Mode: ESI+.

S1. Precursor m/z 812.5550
strong (>30%): 202.0777 313.2738 [C19H37O3+] 551.5034 [C35H67O4+]
medium (5-30%): 95.0855 [C7H11+] 203.0820 239.2367 [C16H31O+] 539.2884 [C25H47O10S+]
weak (<5%): 85.1012 97.1011 109.1013 [C8H13+] 123.1165 137.1324 191.0015 221.2267 257.2476 465.2511 [C22H41O8S+]
-> Fragments are those of a sulfoquinovosyldiacylglycerol. Mass fits SQDG 16:0_16:0, C41H78O12S, as [M+NH4]+. The spectrum gives chain length, not branching or attachment site. RT 10.6 min.

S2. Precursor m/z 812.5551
strong (>30%): 313.2738 [C19H37O3+] 551.5034 [C35H67O4+]
medium (5-30%): 95.0855 [C7H11+] 202.0777 239.2368 [C16H31O+] 465.2517 [C22H41O8S+] 539.2883 [C25H47O10S+]
weak (<5%): 85.1012 97.1012 109.1011 123.1167 191.0008 257.2475
-> SQDG 16:0_16:0, C41H78O12S, [M+NH4]+; sulfoquinovosyldiacylglycerol by its class-specific fragments. Branching and the place of the chain on the backbone are not determined. RT 11.2 min.

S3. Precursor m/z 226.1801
strong (>30%): 81.0699 [C6H9+] 95.0855 [C7H11+] 107.0855 [C8H11+] 173.1325 [C13H17+ (loss of 2 H2O + NH3)] 226.1801 [C13H24NO2+ precursor]
medium (5-30%): 67.0542 [C5H7+] 69.0699 [C5H9+] 79.0543 [C6H7+] 83.0855 [C6H11+] 93.0699 [C7H9+] 97.0647 [C6H9O+] 97.1012 [C7H13+] 109.1011 [C8H13+] 111.0805 [C7H11O+] 121.1012 [C9H13+] 131.0856 [C10H11+ (loss of C3H13NO2)] 147.1169 [C11H15+ (loss of C2H9NO2)] 149.1325 [C11H17+ (loss of C2H7NO2)] 163.1482 [C12H19+ (loss of CH5NO2)] 180.1748 [C12H22N+ (loss of CH2O2)] 181.1586 [C12H21O+ (loss of CH3NO)] 191.1430 [C13H19O+ (loss of H2O + NH3)] 202.0777 208.1693 [C13H22NO+ (loss of H2O)] 209.1536 [C13H21O2+ (loss of NH3)]
weak (<5%): 55.0542 [C4H7+] 91.0542 [C7H7+] 100.0756 [C5H10NO+] 105.0700 [C8H9+] 114.0912 [C6H12NO+] 123.0804 125.0961 [C8H13O+] 128.1070 [C7H14NO+ (loss of C6H10O)] 145.1012 [C11H13+ (loss of C2H11NO2)] 198.1856 [C12H24NO+ (loss of CO)] 203.0809
-> The ion is C13H24NO2+. RT 11.3 min.

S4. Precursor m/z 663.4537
strong (>30%): 202.0777 439.2033 [C26H32O4P+] 495.2656 [C30H40O4P+] 551.3280 [C34H48O4P+] 607.3918 [C38H56O4P+ (loss of C4H8)]
medium (5-30%): 203.0824 383.1403 [C22H24O4P+] 663.4555 [C42H64O4P+ precursor]
weak (<5%): 100.1334 289.0122 350.2456 365.3965 431.8262 517.2045 542.3555
-> C42H63O4P, [M+H]+: Tris(2,4-di-tert-butylphenyl)phosphate or an isomer (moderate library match). CC(C)(C)c1ccc(OP(=O)(Oc2ccc(C(C)(C)C)cc2C(C)(C)C)Oc2ccc(C(C)(C)C)cc2C(C)(C)C)c(C(C)(C)C)c1. RT 11.4 min.

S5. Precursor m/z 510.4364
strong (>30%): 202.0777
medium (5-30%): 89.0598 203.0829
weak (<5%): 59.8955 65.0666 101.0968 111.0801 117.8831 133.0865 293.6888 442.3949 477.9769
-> Not annotated. RT 11.6 min.

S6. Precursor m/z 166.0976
strong (>30%): 124.0869 [C6H10N3+ (loss of C2H2O)] 166.0975 [C8H12N3O+ precursor]
medium (5-30%): 125.0710 [C6H9N2O+ (loss of C2H3N)] 125.0823 148.1121 152.0707
weak (<5%): 57.0832 64.0733 84.0443 138.0915
-> Ion C8H12N3O+, likely [M+H]+ of C8H11N3O; structure open. RT 11.7 min.
Structure candidates for C8H11N3O [M+H]+, most likely first: N-(2,5-dimethylpyrimidin-4-yl)acetamide, CC(=O)Nc1nc(C)ncc1C (in silico): 8%; N-(2,6-dimethylpyrimidin-4-yl)acetamide, CC(=O)Nc1cc(C)nc(C)n1 (in silico): 6%; N-(4,6-dimethylpyrimidin-2-yl)acetamide, CC(=O)Nc1nc(C)cc(C)n1: 6%; something else: 80%

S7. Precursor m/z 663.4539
strong (>30%): 439.2030 [C26H32O4P+] 495.2656 [C30H40O4P+] 551.3281 [C34H48O4P+] 607.3906 [C38H56O4P+ (loss of C4H8)]
medium (5-30%): 383.1404 [C22H24O4P+] 663.4534 [C42H64O4P+ precursor]
weak (<5%): 327.0779
-> Putatively Tris(2,4-di-tert-butylphenyl)phosphate (C42H63O4P, [M+H]+): CC(C)(C)c1ccc(OP(=O)(Oc2ccc(C(C)(C)C)cc2C(C)(C)C)Oc2ccc(C(C)(C)C)cc2C(C)(C)C)c(C(C)(C)C)c1. RT 12.1 min.

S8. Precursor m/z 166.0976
strong (>30%): 124.0869 [C6H10N3+ (loss of C2H2O)] 166.0976 [C8H12N3O+ precursor]
medium (5-30%): 84.0444 [C4H6NO+ (loss of C4H6N2)] 125.0710 [C6H9N2O+ (loss of C2H3N)] 125.0822 138.0914 152.0708
weak (<5%): 148.0761 148.1121
-> Ion C8H12N3O+, likely [M+H]+ of C8H11N3O; structure open. Likely class: Organonitrogen compounds. RT 12.1 min.
Structure candidates for C8H11N3O [M+H]+, most likely first: N-(2,5-dimethylpyrimidin-4-yl)acetamide, CC(=O)Nc1nc(C)ncc1C (in silico): 8%; N-(2,6-dimethylpyrimidin-4-yl)acetamide, CC(=O)Nc1cc(C)nc(C)n1 (in silico): 6%; N-(4,6-dimethylpyrimidin-2-yl)acetamide, CC(=O)Nc1nc(C)cc(C)n1: 6%; something else: 80%

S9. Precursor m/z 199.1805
strong (>30%): 74.0964 [C4H12N+] 100.0757 [C5H10NO+ (loss of C6H13N)] 199.1805 [C11H23N2O+ precursor]
medium (5-30%): 69.0698 [C5H9+] 83.0856 [C6H11+] 93.0698 [C7H9+] 106.9919 121.1011 [C9H13+ (loss of C2H10N2O)] 123.0803 125.0025 139.0755 158.0029 167.0705 176.0133
weak (<5%): 55.0542 72.0444 81.0699 95.0853 97.0648 [C6H9O+] 97.1012 104.9600 107.0855 111.0439 114.9714 117.1020 125.0594 135.0805 135.1168 139.1117 [C9H15O+ (loss of C2H8N2)] 141.0545 153.0908 163.0754 167.1067 175.9624 181.0862 181.1224
-> Ion C11H23N2O+, likely [M+H]+ of C11H22N2O; structure open. RT 14.9 min.
Structure candidates for C11H22N2O [M+H]+, most likely first: 3-cyclohexyl-1,1-diethylurea, CCN(CC)C(=O)NC1CCCCC1: 31%; something else: 69%

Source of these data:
Listed for the study as a whole: Synechococcus, environmental samples
Mass spectrometer: Orbitrap Exploris 480
Material: marine DOM extract only
Method: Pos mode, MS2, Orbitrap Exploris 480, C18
Project: DOM Interlab Ring Trial LCMS - Lab 26
